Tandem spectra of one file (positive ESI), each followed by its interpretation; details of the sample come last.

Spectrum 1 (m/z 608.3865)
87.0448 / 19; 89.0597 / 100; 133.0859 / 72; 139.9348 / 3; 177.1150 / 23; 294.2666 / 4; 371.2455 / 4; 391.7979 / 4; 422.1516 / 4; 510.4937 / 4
Composition C26H58NO14+; not identified further. Class: Organooxygen compounds. Estimated probability 0.99. RT = 147 s.
Peak assignments: 177.1150: C11H15NO+• | 133.0859: C6H13O3+ | 89.0597: C4H9O2+ | 87.0448: C4H7O2+

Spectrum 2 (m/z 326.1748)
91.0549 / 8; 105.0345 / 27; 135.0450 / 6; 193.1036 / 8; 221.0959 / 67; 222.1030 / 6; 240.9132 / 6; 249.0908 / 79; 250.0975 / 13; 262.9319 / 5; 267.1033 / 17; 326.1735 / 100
Ion formula probably C20H24NO3+. Estimated probability 0.51. RT = 157 s.
Peak assignments: 326.1735: precursor | 267.1033: C17H15O3+ | 250.0975: C17H14O2+• | 249.0908: C17H13O2+ | 221.0959: C16H13O+ | 135.0450: C8H7O2+ | 105.0345: C7H5O+ | 91.0549: C7H7+

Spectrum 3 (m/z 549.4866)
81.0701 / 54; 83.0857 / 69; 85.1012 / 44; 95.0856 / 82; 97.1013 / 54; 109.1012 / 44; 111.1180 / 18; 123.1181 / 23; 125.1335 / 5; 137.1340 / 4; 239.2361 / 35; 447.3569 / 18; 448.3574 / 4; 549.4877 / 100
Composition C35H65O4+; not identified further. Estimated probability 0.99. RT = 307 s.
Peak assignments: 549.4877: precursor | 239.2361: C16H31O+ | 125.1335: C9H17+ | 109.1012: C8H13+ | 97.1013: C7H13+ | 95.0856: C7H11+ | 85.1012: C6H13+ | 83.0857: C6H11+ | 81.0701: C6H9+

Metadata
Organism: Zea mays with Bacillus subtilis
Acquired on: Q-Exactive
Preparation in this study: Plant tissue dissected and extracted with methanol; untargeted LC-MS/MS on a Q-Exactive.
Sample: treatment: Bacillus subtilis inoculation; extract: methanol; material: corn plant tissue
Title: Corn-Bacillus Interaction V
Accession: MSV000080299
